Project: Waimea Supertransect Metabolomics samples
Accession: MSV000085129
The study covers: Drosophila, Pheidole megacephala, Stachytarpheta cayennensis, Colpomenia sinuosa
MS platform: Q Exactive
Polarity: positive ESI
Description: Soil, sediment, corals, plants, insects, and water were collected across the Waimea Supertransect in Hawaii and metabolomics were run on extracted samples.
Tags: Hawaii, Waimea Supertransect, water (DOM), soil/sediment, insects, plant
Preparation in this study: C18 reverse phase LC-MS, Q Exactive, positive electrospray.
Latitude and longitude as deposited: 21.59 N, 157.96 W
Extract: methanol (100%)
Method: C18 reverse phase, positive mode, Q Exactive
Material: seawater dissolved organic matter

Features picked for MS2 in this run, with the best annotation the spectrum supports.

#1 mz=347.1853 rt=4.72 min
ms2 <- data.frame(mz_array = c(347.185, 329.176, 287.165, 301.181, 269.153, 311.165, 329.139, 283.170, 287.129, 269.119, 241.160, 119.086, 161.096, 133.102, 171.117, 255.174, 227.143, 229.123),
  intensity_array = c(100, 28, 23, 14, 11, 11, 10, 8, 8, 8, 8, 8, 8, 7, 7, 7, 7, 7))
Ion formula C20H27O5+; adduct and structure open.

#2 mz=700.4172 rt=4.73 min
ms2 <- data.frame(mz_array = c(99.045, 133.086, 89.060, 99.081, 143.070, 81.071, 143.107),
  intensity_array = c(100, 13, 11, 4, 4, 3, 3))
Likely formula C32H58O15 ([M+NH4]+, ion C32H62NO15+). Likely class: Carboxylic acids and derivatives.

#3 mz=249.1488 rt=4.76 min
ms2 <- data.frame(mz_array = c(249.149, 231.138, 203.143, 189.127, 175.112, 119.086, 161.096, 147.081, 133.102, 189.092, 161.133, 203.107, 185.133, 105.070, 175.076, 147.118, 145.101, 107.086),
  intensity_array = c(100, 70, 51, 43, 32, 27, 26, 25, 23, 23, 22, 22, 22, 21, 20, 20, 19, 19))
Ion formula C15H21O3+; adduct and structure open.

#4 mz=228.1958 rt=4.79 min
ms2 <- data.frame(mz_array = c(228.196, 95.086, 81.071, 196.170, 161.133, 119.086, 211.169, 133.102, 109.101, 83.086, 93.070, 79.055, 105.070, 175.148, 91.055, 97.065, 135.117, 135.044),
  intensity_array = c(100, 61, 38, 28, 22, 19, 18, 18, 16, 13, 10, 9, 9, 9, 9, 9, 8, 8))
Likely formula C13H25NO2 ([M+H]+, ion C13H26NO2+).

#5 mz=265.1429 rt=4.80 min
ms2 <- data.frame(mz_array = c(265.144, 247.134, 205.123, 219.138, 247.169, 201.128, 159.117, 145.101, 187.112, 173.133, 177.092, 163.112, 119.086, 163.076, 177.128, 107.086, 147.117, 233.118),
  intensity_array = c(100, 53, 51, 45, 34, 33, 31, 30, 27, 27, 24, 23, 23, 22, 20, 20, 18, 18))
Ion formula C15H21O4+; adduct and structure open.

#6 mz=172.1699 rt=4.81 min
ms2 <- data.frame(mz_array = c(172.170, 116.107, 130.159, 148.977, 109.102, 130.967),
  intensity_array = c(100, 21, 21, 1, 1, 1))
Likely formula C10H21NO ([M+H]+, ion C10H22NO+). Likely class: Carboxylic acids and derivatives.
Structure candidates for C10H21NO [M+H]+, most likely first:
  N,N-Dibutylacetamide, CCCCN(CCCC)C(C)=O (0.17)
  none of these (0.83)

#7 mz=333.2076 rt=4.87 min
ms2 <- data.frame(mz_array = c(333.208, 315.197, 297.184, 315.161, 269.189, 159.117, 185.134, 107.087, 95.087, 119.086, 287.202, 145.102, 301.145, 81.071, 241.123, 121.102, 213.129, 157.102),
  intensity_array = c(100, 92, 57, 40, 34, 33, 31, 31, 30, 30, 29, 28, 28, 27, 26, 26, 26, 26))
Ion formula C20H29O4+; adduct and structure open.

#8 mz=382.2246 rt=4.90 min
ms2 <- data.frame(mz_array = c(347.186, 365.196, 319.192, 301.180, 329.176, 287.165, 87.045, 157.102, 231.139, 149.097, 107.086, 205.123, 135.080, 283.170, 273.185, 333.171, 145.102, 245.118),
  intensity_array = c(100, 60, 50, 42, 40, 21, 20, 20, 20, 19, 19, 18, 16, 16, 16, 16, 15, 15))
Likely formula C20H28O6 ([M+NH4]+, ion C20H32NO6+).

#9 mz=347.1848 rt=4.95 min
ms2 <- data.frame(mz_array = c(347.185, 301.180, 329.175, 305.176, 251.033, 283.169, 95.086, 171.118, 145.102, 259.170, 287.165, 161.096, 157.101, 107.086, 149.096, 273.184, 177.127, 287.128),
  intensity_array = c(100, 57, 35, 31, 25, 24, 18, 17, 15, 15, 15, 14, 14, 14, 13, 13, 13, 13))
Ion formula C20H27O5+; adduct and structure open.

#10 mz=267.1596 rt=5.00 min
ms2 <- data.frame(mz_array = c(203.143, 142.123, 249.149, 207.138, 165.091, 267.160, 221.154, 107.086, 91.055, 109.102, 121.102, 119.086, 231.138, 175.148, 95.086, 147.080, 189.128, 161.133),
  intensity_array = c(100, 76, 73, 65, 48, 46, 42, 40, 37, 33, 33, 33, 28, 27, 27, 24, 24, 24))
Ion formula C15H23O4+; adduct and structure open.

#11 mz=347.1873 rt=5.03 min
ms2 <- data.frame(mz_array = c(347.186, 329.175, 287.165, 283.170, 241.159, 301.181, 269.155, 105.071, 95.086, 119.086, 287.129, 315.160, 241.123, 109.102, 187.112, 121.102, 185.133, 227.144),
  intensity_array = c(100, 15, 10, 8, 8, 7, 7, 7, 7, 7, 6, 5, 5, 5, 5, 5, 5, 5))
Ion formula C20H27O5+; adduct and structure open.

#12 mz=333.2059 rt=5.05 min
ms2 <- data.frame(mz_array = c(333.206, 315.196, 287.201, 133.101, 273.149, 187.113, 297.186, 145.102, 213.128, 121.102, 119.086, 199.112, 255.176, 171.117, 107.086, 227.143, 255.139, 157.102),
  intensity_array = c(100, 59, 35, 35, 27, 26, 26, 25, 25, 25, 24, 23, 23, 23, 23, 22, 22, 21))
Likely formula C20H28O4 ([M+H]+, ion C20H29O4+).
